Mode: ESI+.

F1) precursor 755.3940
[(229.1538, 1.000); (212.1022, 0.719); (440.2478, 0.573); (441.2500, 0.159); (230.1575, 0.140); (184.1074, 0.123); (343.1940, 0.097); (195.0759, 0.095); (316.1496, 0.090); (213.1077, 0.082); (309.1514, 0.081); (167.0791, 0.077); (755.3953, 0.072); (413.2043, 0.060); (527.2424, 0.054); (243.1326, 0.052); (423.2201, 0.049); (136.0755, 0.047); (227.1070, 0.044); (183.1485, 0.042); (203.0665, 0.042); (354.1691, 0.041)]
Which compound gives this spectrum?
Likely formula C33H54N8O12 ([M+H]+, ion C33H55N8O12+). Confidence 0.93. It comes off at 2.0 min.
Peak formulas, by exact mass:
  136.0755 C8H10NO+
  183.1485 C10H19N2O+
  184.1074 C8H14N3O2+
  195.0759 C9H11N2O3+
  203.0665 C8H7N6O+
  212.1022 C9H14N3O3+
  229.1538 C11H21N2O3+
  243.1326 C11H19N2O4+
  527.2424 C22H35N6O9+
  755.3953 C33H55N8O12+ (precursor)

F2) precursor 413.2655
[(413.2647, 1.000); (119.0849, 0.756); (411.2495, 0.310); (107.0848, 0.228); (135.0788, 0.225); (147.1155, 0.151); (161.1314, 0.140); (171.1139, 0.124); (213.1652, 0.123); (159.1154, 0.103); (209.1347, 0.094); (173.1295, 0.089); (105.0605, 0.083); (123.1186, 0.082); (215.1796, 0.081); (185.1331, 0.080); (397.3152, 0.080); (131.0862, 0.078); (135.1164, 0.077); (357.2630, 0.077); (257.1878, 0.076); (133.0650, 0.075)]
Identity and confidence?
Likely formula C24H38O4 ([M+Na]+, ion C24H38NaO4+). Likely class: Steroids and steroid derivatives. Confidence 0.90. It comes off at 3.0 min.
Peak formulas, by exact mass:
  107.0848 C8H11+
  119.0849 C9H11+
  133.0650 C9H9O+
  135.0788 C9H11O+
  135.1164 C10H15+
  147.1155 C11H15+
  159.1154 C12H15+
  161.1314 C12H17+
  257.1878 C18H25O+ (C6H13NaO3 lost)
  413.2647 C24H38NaO4+ (precursor)
Structure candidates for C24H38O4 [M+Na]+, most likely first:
  0.47 Apocholic acid, CC(CCC(=O)O)C1CCC2=C3CCC4CC(O)CCC4(C)C3CC(O)C21C
  0.53 none of these

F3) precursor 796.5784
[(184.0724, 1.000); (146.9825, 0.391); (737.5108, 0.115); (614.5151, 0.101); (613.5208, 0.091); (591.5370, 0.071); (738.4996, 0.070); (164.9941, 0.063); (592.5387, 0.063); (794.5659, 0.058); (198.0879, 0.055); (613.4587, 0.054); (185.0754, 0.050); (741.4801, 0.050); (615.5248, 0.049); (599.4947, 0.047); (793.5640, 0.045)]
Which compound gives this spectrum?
Tentative composition C45H83NO8P+. It comes off at 6.3 min.
Peak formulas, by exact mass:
  146.9825 C4H4O4P+
  164.9941 C4H6O5P+
  184.0724 C5H15NO4P+
  198.0879 C6H17NO4P+
  592.5387 C34H75NO4P+
  613.4587 C35H66O6P+ (C10H17NO2 lost)
  737.5108 C42H74O8P+ (C3H9N lost)
  738.4996 C41H73NO8P+ (C4H10 lost)

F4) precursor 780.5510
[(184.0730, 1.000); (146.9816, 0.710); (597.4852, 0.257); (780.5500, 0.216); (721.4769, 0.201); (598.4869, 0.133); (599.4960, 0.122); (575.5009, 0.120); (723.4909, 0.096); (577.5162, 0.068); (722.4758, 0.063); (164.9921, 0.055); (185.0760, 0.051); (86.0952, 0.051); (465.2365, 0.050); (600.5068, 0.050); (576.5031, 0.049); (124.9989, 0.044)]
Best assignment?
The ion is C42H80NNaO8P+. Likely class: Glycerophospholipids. Confidence 0.98. It comes off at 7.1 min.
Peak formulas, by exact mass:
  86.0952 C5H12N+
  146.9816 C2H5NaO4P+
  164.9921 C2H7NaO5P+
  465.2365 C23H39NaO6P+
  575.5009 C37H67O4+
  597.4852 C39H65O4+ (C3H15NNaO4P lost)
  599.4960 C37H68NaO4+ (C5H12NO4P lost)
  721.4769 C39H71NaO8P+ (C3H9N lost)
  723.4909 C39H73NaO8P+ (C3H7N lost)
  780.5500 C42H80NNaO8P+ (precursor)

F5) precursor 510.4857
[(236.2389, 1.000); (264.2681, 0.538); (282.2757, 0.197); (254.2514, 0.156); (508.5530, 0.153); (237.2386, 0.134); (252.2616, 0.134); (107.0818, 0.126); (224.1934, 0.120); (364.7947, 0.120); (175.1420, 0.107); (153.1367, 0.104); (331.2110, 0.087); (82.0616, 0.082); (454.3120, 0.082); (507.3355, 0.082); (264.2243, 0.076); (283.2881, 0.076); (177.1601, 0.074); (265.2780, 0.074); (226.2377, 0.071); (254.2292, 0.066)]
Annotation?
Level 3: Cer 18:1;O2/14:0 | C32H63NO3 | [M+H]+. Double-bond positions are not determined. It comes off at 7.9 min.
Peak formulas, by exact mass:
  264.2681 C18H34N+

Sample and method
Organism: Mus musculus
MS platform: impact
Genotype: ApoE knockout
Material: feces
Data set: ApoE-Knockout Mice Hypoxia Antibiotics
